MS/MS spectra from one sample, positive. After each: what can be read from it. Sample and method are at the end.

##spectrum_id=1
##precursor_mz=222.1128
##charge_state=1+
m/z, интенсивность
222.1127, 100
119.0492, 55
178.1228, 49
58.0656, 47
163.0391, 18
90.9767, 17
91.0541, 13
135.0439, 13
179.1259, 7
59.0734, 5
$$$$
Ion formula C12H16NO3+; adduct and structure open. RT 0.1 min.
Ranked candidates for C12H16NO3 [M]+: C[N+](C)(C)CC(=O)c1ccc(C(=O)O)cc1 (in silico): 9%; C[N+](C)(C)C(C(=O)O)C(=O)c1ccccc1 (in silico): 7%; other: 84%
Annotated peaks: 222.1127: C12H16NO3+ (precursor); 178.1228: C11H16NO+ (CO2 lost); 163.0391: C9H7O3+ (C3H9N lost); 135.0439: C8H7O2+ (C4H9NO lost); 119.0492: C8H7O+; 91.0541: C7H7+; 58.0656: C3H8N+

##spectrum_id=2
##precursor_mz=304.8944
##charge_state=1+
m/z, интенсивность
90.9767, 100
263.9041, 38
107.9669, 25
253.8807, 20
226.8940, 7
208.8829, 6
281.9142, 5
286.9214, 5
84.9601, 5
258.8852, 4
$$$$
No confident match or formula. RT 0.3 min.

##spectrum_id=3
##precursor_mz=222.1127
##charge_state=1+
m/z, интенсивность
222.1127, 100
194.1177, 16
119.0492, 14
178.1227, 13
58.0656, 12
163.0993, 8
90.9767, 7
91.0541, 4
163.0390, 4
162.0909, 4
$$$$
Ion formula C12H16NO3+; adduct and structure open. RT 0.5 min.
Annotated peaks: 222.1127: C12H16NO3+ (precursor); 194.1177: C11H16NO2+ (CO lost); 178.1227: C11H16NO+ (CO2 lost); 163.0993: C10H13NO+•; 163.0390: C9H7O3+ (C3H9N lost); 162.0909: C10H12NO+ (C2H4O2 lost); 119.0492: C8H7O+; 91.0541: C7H7+; 58.0656: C3H8N+

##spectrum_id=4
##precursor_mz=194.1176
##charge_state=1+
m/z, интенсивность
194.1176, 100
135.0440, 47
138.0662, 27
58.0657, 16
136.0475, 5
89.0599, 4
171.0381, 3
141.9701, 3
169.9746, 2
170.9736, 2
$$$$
Ion C11H16NO2+, likely [M+H]+ of C11H15NO2; structure open. RT 0.7 min.
Ranked candidates for C11H15NO2 [M+H]+: Butyl 4-aminobenzoate, CCCCOC(=O)c1ccc(N)cc1: 10%; other: 90%
Annotated peaks: 194.1176: C11H16NO2+ (precursor); 135.0440: C8H7O2+ (C3H9N lost); 58.0657: C3H8N+

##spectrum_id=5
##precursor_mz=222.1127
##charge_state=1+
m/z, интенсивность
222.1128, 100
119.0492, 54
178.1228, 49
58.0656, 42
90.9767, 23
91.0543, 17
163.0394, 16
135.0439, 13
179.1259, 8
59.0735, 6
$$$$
Ion formula C12H16NO3+; adduct and structure open. RT 0.8 min.
Ranked candidates for C12H16NO3 [M]+: C[N+](C)(C)CC(=O)c1ccc(C(=O)O)cc1 (in silico): 9%; C[N+](C)(C)C(C(=O)O)C(=O)c1ccccc1 (in silico): 7%; other: 84%
Annotated peaks: 222.1128: C12H16NO3+ (precursor); 178.1228: C11H16NO+ (CO2 lost); 163.0394: C9H7O3+ (C3H9N lost); 135.0439: C8H7O2+ (C4H9NO lost); 119.0492: C8H7O+; 91.0543: C7H7+; 58.0656: C3H8N+

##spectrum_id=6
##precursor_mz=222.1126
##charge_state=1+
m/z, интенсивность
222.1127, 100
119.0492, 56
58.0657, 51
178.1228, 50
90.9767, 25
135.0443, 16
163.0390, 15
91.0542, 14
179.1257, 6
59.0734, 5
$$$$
Ion formula C12H16NO3+; adduct and structure open. RT 1.2 min.
Ranked candidates for C12H16NO3 [M]+: C[N+](C)(C)CC(=O)c1ccc(C(=O)O)cc1 (in silico): 9%; C[N+](C)(C)C(C(=O)O)C(=O)c1ccccc1 (in silico): 7%; other: 84%
Annotated peaks: 222.1127: C12H16NO3+ (precursor); 178.1228: C11H16NO+ (CO2 lost); 163.0390: C9H7O3+ (C3H9N lost); 135.0443: C8H7O2+ (C4H9NO lost); 119.0492: C8H7O+; 91.0542: C7H7+; 58.0657: C3H8N+

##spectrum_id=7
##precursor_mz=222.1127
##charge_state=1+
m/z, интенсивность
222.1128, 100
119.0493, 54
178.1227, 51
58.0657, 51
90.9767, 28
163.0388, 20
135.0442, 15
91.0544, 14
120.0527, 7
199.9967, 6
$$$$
Ion formula C12H16NO3+; adduct and structure open. RT 1.5 min.
Ranked candidates for C12H16NO3 [M]+: C[N+](C)(C)CC(=O)c1ccc(C(=O)O)cc1 (in silico): 9%; C[N+](C)(C)C(C(=O)O)C(=O)c1ccccc1 (in silico): 7%; other: 84%
Annotated peaks: 222.1128: C12H16NO3+ (precursor); 178.1227: C11H16NO+ (CO2 lost); 163.0388: C9H7O3+ (C3H9N lost); 135.0442: C8H7O2+ (C4H9NO lost); 119.0493: C8H7O+; 91.0544: C7H7+; 58.0657: C3H8N+

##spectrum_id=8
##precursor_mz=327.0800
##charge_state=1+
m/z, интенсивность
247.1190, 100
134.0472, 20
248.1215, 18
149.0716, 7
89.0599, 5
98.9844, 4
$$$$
Not annotated. RT 1.5 min.

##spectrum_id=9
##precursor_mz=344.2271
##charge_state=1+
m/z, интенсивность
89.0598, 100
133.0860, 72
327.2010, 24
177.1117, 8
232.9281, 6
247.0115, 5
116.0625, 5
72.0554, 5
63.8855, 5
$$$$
C14H30O8, seen as [M+NH4]+; assigned to heptaethylene glycol, OCCOCCOCCOCCOCCOCCOCCO. Likely class: Organooxygen compounds. RT 1.7 min.
Ranked candidates for C14H30O8 [M+NH4]+: heptaethylene glycol, OCCOCCOCCOCCOCCOCCOCCO: 94%; other: 6%
Annotated peaks: 327.2010: C14H31O8+ (NH3 lost); 177.1117: C8H17O4+; 133.0860: C6H13O3+; 89.0598: C4H9O2+

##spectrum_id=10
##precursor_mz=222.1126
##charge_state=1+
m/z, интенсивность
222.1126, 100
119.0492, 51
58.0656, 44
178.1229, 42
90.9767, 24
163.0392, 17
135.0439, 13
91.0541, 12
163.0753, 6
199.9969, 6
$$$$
Ion formula C12H16NO3+; adduct and structure open. RT 1.7 min.
Ranked candidates for C12H16NO3 [M]+: C[N+](C)(C)CC(=O)c1ccc(C(=O)O)cc1 (in silico): 9%; C[N+](C)(C)C(C(=O)O)C(=O)c1ccccc1 (in silico): 7%; other: 84%
Annotated peaks: 222.1126: C12H16NO3+ (precursor); 178.1229: C11H16NO+ (CO2 lost); 163.0753: C10H11O2+ (C2H5NO lost); 163.0392: C9H7O3+ (C3H9N lost); 135.0439: C8H7O2+ (C4H9NO lost); 119.0492: C8H7O+; 91.0541: C7H7+; 58.0656: C3H8N+

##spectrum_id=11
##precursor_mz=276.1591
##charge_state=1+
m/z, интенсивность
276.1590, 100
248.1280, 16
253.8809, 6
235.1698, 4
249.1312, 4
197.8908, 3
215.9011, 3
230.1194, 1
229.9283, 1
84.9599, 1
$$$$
No annotation. RT 1.7 min.

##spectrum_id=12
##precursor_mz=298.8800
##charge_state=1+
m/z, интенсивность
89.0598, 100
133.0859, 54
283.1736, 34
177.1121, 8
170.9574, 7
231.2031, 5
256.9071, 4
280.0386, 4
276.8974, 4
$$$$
Not annotated. RT 1.7 min.

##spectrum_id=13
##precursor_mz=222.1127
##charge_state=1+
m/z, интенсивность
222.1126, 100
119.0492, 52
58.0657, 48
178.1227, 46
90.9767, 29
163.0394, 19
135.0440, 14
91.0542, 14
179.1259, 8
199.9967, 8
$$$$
Ion formula C12H16NO3+; adduct and structure open. RT 1.8 min.
Ranked candidates for C12H16NO3 [M]+: C[N+](C)(C)CC(=O)c1ccc(C(=O)O)cc1 (in silico): 9%; C[N+](C)(C)C(C(=O)O)C(=O)c1ccccc1 (in silico): 7%; other: 84%
Annotated peaks: 222.1126: C12H16NO3+ (precursor); 178.1227: C11H16NO+ (CO2 lost); 163.0394: C9H7O3+ (C3H9N lost); 135.0440: C8H7O2+ (C4H9NO lost); 119.0492: C8H7O+; 91.0542: C7H7+; 58.0657: C3H8N+

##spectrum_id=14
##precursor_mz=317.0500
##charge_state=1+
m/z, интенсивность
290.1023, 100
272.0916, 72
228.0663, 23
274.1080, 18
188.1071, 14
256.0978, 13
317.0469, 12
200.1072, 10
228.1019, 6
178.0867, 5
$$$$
Unassigned. RT 2.0 min.

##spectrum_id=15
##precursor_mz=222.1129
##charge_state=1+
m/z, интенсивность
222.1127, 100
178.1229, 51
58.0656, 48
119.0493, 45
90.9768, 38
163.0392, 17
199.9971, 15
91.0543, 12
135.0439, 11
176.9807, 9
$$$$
Ion formula C12H16NO3+; adduct and structure open. RT 2.2 min.
Ranked candidates for C12H16NO3 [M]+: C[N+](C)(C)CC(=O)c1ccc(C(=O)O)cc1 (in silico): 9%; C[N+](C)(C)C(C(=O)O)C(=O)c1ccccc1 (in silico): 7%; other: 84%
Annotated peaks: 222.1127: C12H16NO3+ (precursor); 178.1229: C11H16NO+ (CO2 lost); 163.0392: C9H7O3+ (C3H9N lost); 135.0439: C8H7O2+ (C4H9NO lost); 119.0493: C8H7O+; 91.0543: C7H7+; 58.0656: C3H8N+

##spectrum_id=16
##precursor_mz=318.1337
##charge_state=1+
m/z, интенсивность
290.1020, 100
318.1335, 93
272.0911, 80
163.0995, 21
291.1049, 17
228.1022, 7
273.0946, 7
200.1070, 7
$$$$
Ion C17H20NO5+, likely [M+H]+ of C17H19NO5; structure open. RT 2.3 min.
Annotated peaks: 318.1335: C17H20NO5+ (precursor); 290.1020: C15H16NO5+ (C2H4 lost); 272.0911: C15H14NO4+ (C2H6O lost); 228.1022: C14H14NO2+ (C3H6O3 lost); 200.1070: C13H14NO+; 163.0995: C10H13NO+•

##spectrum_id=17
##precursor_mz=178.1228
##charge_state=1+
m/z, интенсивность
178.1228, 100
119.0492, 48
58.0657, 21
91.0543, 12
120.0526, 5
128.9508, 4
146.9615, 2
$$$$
Ion formula C11H16NO+; adduct and structure open. Likely class: Benzene and substituted derivatives. RT 2.5 min.
Ranked candidates for C11H16NO [M]+: (3-formylphenyl)methyl-trimethylazanium, C[N+](C)(C)Cc1cccc(C=O)c1: 34%; (2-formylphenyl)methyl-trimethylazanium, C[N+](C)(C)Cc1ccccc1C=O: 27%; trimethyl(phenacyl)azanium, C[N+](C)(C)CC(=O)c1ccccc1: 16%; (4-formylphenyl)methyl-trimethylazanium, C[N+](C)(C)Cc1ccc(C=O)cc1: 4%; other: 19%
Annotated peaks: 178.1228: C11H16NO+ (precursor); 119.0492: C8H7O+ (C3H9N lost); 91.0543: C7H7+ (C4H9NO lost); 58.0657: C3H8N+

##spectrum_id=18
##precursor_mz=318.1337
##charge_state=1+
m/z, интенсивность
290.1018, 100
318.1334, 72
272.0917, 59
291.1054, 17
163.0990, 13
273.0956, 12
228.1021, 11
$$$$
Ion C17H20NO5+, likely [M+H]+ of C17H19NO5; structure open. RT 2.5 min.
Annotated peaks: 318.1334: C17H20NO5+ (precursor); 290.1018: C15H16NO5+ (C2H4 lost); 272.0917: C15H14NO4+ (C2H6O lost); 228.1021: C14H14NO2+ (C3H6O3 lost); 163.0990: C10H13NO+•

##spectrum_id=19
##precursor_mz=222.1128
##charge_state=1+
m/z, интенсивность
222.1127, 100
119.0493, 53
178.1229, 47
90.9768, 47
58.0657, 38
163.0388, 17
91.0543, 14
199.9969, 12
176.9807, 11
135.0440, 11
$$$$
Ion formula C12H16NO3+; adduct and structure open. RT 2.5 min.
Ranked candidates for C12H16NO3 [M]+: C[N+](C)(C)CC(=O)c1ccc(C(=O)O)cc1 (in silico): 9%; C[N+](C)(C)C(C(=O)O)C(=O)c1ccccc1 (in silico): 7%; other: 84%
Annotated peaks: 222.1127: C12H16NO3+ (precursor); 178.1229: C11H16NO+ (CO2 lost); 163.0388: C9H7O3+ (C3H9N lost); 135.0440: C8H7O2+ (C4H9NO lost); 119.0493: C8H7O+; 91.0543: C7H7+; 58.0657: C3H8N+

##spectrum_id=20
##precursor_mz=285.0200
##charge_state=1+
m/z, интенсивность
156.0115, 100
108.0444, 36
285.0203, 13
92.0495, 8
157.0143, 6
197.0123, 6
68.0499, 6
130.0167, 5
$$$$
Neutral formula C10H9ClN4O2S ([M+H]+); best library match Sulfachloropyridazine, SMILES Nc1ccc(S(=O)(=O)Nc2ccc(Cl)nn2)cc1. Ambiguous: Sulfaclozine (Nc1ccc(S(=O)(=O)Nc2cncc(Cl)n2)cc1) fits too. Compound class: Benzenoids > Benzene and substituted derivatives. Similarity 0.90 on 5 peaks. RT 2.5 min.
Annotated peaks: 285.0203: C10H10ClN4O2S+ (precursor); 156.0115: C6H6NO2S+; 130.0167: C4H5ClN3+; 108.0444: C6H6NO+; 92.0495: C6H6N+

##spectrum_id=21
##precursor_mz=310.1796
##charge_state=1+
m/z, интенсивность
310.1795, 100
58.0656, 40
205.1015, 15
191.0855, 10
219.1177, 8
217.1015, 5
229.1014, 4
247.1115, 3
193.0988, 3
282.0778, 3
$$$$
Ion formula C20H24NO2+; adduct and structure open. RT 2.7 min.
Annotated peaks: 310.1795: C20H24NO2+ (precursor); 247.1115: C18H15O+ (C2H9NO lost); 229.1014: C18H13+ (C2H11NO2 lost); 219.1177: C17H15+ (C3H9NO2 lost); 217.1015: C17H13+ (C3H11NO2 lost); 205.1015: C16H13+; 191.0855: C15H11+; 58.0656: C3H8N+

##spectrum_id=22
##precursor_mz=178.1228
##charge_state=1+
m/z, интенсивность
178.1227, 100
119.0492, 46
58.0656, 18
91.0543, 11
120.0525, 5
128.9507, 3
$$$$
Ion formula C11H16NO+; adduct and structure open. Likely class: Benzene and substituted derivatives. RT 2.8 min.
Ranked candidates for C11H16NO [M]+: (3-formylphenyl)methyl-trimethylazanium, C[N+](C)(C)Cc1cccc(C=O)c1: 34%; (2-formylphenyl)methyl-trimethylazanium, C[N+](C)(C)Cc1ccccc1C=O: 27%; trimethyl(phenacyl)azanium, C[N+](C)(C)CC(=O)c1ccccc1: 16%; (4-formylphenyl)methyl-trimethylazanium, C[N+](C)(C)Cc1ccc(C=O)cc1: 4%; other: 19%
Annotated peaks: 178.1227: C11H16NO+ (precursor); 119.0492: C8H7O+ (C3H9N lost); 91.0543: C7H7+ (C4H9NO lost); 58.0656: C3H8N+

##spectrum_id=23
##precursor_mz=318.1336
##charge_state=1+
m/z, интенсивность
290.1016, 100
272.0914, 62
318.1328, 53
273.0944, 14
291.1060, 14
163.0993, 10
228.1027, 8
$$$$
Ion C17H20NO5+, likely [M+H]+ of C17H19NO5; structure open. RT 2.8 min.
Annotated peaks: 318.1328: C17H20NO5+ (precursor); 290.1016: C15H16NO5+ (C2H4 lost); 272.0914: C15H14NO4+ (C2H6O lost); 228.1027: C14H14NO2+ (C3H6O3 lost); 163.0993: C10H13NO+•

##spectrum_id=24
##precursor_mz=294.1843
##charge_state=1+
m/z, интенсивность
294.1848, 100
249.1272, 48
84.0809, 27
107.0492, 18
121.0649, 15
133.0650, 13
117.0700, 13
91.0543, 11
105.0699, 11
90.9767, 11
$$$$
Ion C20H24NO+, likely [M+H]+ of C20H23NO; structure open. Likely class: Dibenzocycloheptenes. RT 2.9 min.
Ranked candidates for C20H23NO [M+H]+: CN(C)CCC=C1c2ccccc2CCc2cc(O)ccc21: 22%; CN(C)CCC=C1c2ccccc2CCc2ccc(O)cc21: 10%; CN(C)CCC=C1c2ccccc2CCc2c(O)cccc21 (in silico): 3%; other: 65%
Annotated peaks: 294.1848: C20H24NO+ (precursor); 249.1272: C18H17O+ (C2H7N lost); 133.0650: C9H9O+; 121.0649: C8H9O+; 117.0700: C9H9+; 107.0492: C7H7O+; 105.0699: C8H9+; 91.0543: C7H7+; 84.0809: C5H10N+

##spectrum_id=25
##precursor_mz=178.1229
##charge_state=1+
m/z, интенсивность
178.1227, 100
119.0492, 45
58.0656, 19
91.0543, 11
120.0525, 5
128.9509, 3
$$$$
Ion formula C11H16NO+; adduct and structure open. Likely class: Benzene and substituted derivatives. RT 3.0 min.
Ranked candidates for C11H16NO [M]+: (3-formylphenyl)methyl-trimethylazanium, C[N+](C)(C)Cc1cccc(C=O)c1: 34%; (2-formylphenyl)methyl-trimethylazanium, C[N+](C)(C)Cc1ccccc1C=O: 27%; trimethyl(phenacyl)azanium, C[N+](C)(C)CC(=O)c1ccccc1: 16%; (4-formylphenyl)methyl-trimethylazanium, C[N+](C)(C)Cc1ccc(C=O)cc1: 4%; other: 19%
Annotated peaks: 178.1227: C11H16NO+ (precursor); 119.0492: C8H7O+ (C3H9N lost); 91.0543: C7H7+ (C4H9NO lost); 58.0656: C3H8N+

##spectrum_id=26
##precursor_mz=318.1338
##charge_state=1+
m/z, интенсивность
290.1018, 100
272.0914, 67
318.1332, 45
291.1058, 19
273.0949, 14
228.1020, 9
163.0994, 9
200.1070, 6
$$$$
Ion C17H20NO5+, likely [M+H]+ of C17H19NO5; structure open. RT 3.0 min.
Annotated peaks: 318.1332: C17H20NO5+ (precursor); 290.1018: C15H16NO5+ (C2H4 lost); 272.0914: C15H14NO4+ (C2H6O lost); 228.1020: C14H14NO2+ (C3H6O3 lost); 200.1070: C13H14NO+

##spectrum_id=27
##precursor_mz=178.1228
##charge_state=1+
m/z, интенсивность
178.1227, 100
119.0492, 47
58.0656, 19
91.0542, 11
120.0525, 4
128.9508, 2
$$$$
Ion formula C11H16NO+; adduct and structure open. Likely class: Benzene and substituted derivatives. RT 3.2 min.
Ranked candidates for C11H16NO [M]+: (3-formylphenyl)methyl-trimethylazanium, C[N+](C)(C)Cc1cccc(C=O)c1: 34%; (2-formylphenyl)methyl-trimethylazanium, C[N+](C)(C)Cc1ccccc1C=O: 27%; trimethyl(phenacyl)azanium, C[N+](C)(C)CC(=O)c1ccccc1: 16%; (4-formylphenyl)methyl-trimethylazanium, C[N+](C)(C)Cc1ccc(C=O)cc1: 4%; other: 19%
Annotated peaks: 178.1227: C11H16NO+ (precursor); 119.0492: C8H7O+ (C3H9N lost); 91.0542: C7H7+ (C4H9NO lost); 58.0656: C3H8N+

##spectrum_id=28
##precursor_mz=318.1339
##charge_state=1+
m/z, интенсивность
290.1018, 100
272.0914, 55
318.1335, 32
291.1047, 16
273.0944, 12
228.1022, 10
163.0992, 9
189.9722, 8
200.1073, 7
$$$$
Tentative composition C17H20NO5+. RT 3.2 min.
Annotated peaks: 318.1335: C17H20NO5+ (precursor); 290.1018: C15H16NO5+ (C2H4 lost); 272.0914: C15H14NO4+ (C2H6O lost); 228.1022: C14H14NO2+ (C3H6O3 lost); 200.1073: C13H14NO+

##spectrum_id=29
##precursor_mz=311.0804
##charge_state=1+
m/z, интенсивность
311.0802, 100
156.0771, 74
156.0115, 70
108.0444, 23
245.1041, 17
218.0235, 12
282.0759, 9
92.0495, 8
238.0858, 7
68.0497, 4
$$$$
C12H14N4O4S, seen as [M+H]+. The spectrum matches Sulfadimethoxine, COc1cc(NS(=O)(=O)c2ccc(N)cc2)nc(OC)n1 (MSI level 2). Could also be Sulfadoxine (COc1ncnc(NS(=O)(=O)c2ccc(N)cc2)c1OC). Belongs to Benzenoids / Benzene and substituted derivatives. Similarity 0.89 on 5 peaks. RT 3.3 min.
Annotated peaks: 311.0802: C12H15N4O4S+ (precursor); 245.1041: C12H13N4O2+ (H2O2S lost); 218.0235: C6H8N3O4S+ (C6H7N lost); 156.0771: C6H10N3O2+; 156.0115: C6H6NO2S+; 108.0444: C6H6NO+

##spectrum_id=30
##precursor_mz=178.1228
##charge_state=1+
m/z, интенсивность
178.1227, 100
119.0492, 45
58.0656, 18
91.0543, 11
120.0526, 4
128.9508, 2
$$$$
Ion formula C11H16NO+; adduct and structure open. Likely class: Benzene and substituted derivatives. RT 3.3 min.
Ranked candidates for C11H16NO [M]+: (3-formylphenyl)methyl-trimethylazanium, C[N+](C)(C)Cc1cccc(C=O)c1: 34%; (2-formylphenyl)methyl-trimethylazanium, C[N+](C)(C)Cc1ccccc1C=O: 27%; trimethyl(phenacyl)azanium, C[N+](C)(C)CC(=O)c1ccccc1: 16%; (4-formylphenyl)methyl-trimethylazanium, C[N+](C)(C)Cc1ccc(C=O)cc1: 4%; other: 19%
Annotated peaks: 178.1227: C11H16NO+ (precursor); 119.0492: C8H7O+ (C3H9N lost); 91.0543: C7H7+ (C4H9NO lost); 58.0656: C3H8N+

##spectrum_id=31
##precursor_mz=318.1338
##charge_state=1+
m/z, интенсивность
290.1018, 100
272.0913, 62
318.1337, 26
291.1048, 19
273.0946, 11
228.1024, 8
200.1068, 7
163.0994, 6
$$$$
Ion C17H20NO5+, likely [M+H]+ of C17H19NO5; structure open. RT 3.4 min.
Annotated peaks: 318.1337: C17H20NO5+ (precursor); 290.1018: C15H16NO5+ (C2H4 lost); 272.0913: C15H14NO4+ (C2H6O lost); 228.1024: C14H14NO2+ (C3H6O3 lost); 200.1068: C13H14NO+

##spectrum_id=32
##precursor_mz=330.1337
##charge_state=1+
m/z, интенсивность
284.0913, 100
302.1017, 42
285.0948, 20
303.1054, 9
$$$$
Ion C18H20NO5+, likely [M+H]+ of C18H19NO5; structure open. RT 3.4 min.
Annotated peaks: 302.1017: C16H16NO5+ (C2H4 lost); 284.0913: C16H14NO4+ (C2H6O lost)

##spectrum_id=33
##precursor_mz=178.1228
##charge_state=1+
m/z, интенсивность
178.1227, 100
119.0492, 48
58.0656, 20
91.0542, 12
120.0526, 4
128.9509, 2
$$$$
Ion formula C11H16NO+; adduct and structure open. Likely class: Benzene and substituted derivatives. RT 3.5 min.
Ranked candidates for C11H16NO [M]+: (3-formylphenyl)methyl-trimethylazanium, C[N+](C)(C)Cc1cccc(C=O)c1: 34%; (2-formylphenyl)methyl-trimethylazanium, C[N+](C)(C)Cc1ccccc1C=O: 27%; trimethyl(phenacyl)azanium, C[N+](C)(C)CC(=O)c1ccccc1: 16%; (4-formylphenyl)methyl-trimethylazanium, C[N+](C)(C)Cc1ccc(C=O)cc1: 4%; other: 19%
Annotated peaks: 178.1227: C11H16NO+ (precursor); 119.0492: C8H7O+ (C3H9N lost); 91.0542: C7H7+ (C4H9NO lost); 58.0656: C3H8N+

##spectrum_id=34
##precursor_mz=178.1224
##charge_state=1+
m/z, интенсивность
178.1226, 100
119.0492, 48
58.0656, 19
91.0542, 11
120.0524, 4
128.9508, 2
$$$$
Ion formula C11H16NO+; adduct and structure open. Likely class: Benzene and substituted derivatives. RT 3.7 min.
Ranked candidates for C11H16NO [M]+: (3-formylphenyl)methyl-trimethylazanium, C[N+](C)(C)Cc1cccc(C=O)c1: 34%; (2-formylphenyl)methyl-trimethylazanium, C[N+](C)(C)Cc1ccccc1C=O: 27%; trimethyl(phenacyl)azanium, C[N+](C)(C)CC(=O)c1ccccc1: 16%; (4-formylphenyl)methyl-trimethylazanium, C[N+](C)(C)Cc1ccc(C=O)cc1: 4%; other: 19%
Annotated peaks: 178.1226: C11H16NO+ (precursor); 119.0492: C8H7O+ (C3H9N lost); 91.0542: C7H7+ (C4H9NO lost); 58.0656: C3H8N+

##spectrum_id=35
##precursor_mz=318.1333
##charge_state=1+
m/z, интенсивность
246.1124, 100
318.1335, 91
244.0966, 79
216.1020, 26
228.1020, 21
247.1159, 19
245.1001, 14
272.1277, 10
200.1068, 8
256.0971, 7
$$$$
Ion C17H20NO5+, likely [M+H]+ of C17H19NO5; structure open. RT 3.8 min.
Annotated peaks: 318.1335: C17H20NO5+ (precursor); 272.1277: C16H18NO3+ (CH2O2 lost); 256.0971: C15H14NO3+ (C2H6O2 lost); 246.1124: C14H16NO3+ (C3H4O2 lost); 244.0966: C14H14NO3+ (C3H6O2 lost); 228.1020: C14H14NO2+ (C3H6O3 lost); 216.1020: C13H14NO2+; 200.1068: C13H14NO+

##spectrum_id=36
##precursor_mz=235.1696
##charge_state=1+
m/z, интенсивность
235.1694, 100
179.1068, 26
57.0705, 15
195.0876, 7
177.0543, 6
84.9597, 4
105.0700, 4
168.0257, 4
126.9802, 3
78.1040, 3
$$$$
Ion C15H23O2+, likely [M+H]+ of C15H22O2; structure open. RT 3.8 min.
Ranked candidates for C15H22O2 [M+H]+: 3,5-Ditert-butyl-4-hydroxybenzaldehyde, CC(C)(C)c1cc(C=O)cc(C(C)(C)C)c1O: 27%; other: 73%
Annotated peaks: 235.1694: C15H23O2+ (precursor); 179.1068: C11H15O2+ (C4H8 lost); 105.0700: C8H9+; 57.0705: C4H9+

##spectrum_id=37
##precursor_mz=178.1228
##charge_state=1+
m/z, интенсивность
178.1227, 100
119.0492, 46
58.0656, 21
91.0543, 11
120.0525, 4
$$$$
Ion formula C11H16NO+; adduct and structure open. Likely class: Benzene and substituted derivatives. RT 3.9 min.
Ranked candidates for C11H16NO [M]+: (3-formylphenyl)methyl-trimethylazanium, C[N+](C)(C)Cc1cccc(C=O)c1: 34%; (2-formylphenyl)methyl-trimethylazanium, C[N+](C)(C)Cc1ccccc1C=O: 27%; trimethyl(phenacyl)azanium, C[N+](C)(C)CC(=O)c1ccccc1: 16%; (4-formylphenyl)methyl-trimethylazanium, C[N+](C)(C)Cc1ccc(C=O)cc1: 4%; other: 19%
Annotated peaks: 178.1227: C11H16NO+ (precursor); 119.0492: C8H7O+ (C3H9N lost); 91.0543: C7H7+ (C4H9NO lost); 58.0656: C3H8N+

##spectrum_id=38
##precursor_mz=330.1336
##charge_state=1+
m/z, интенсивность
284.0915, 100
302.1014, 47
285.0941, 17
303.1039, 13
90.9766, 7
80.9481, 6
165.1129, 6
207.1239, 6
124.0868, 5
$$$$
Ion C18H20NO5+, likely [M+H]+ of C18H19NO5; structure open. RT 3.9 min.
Annotated peaks: 302.1014: C16H16NO5+ (C2H4 lost); 284.0915: C16H14NO4+ (C2H6O lost)

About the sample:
Mass spectrometer: Q Exactive
Preparation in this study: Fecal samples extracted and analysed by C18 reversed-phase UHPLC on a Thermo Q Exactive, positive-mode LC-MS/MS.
Run type: standard
Material: standard mix
Project: ONR MouseStudy
Accession: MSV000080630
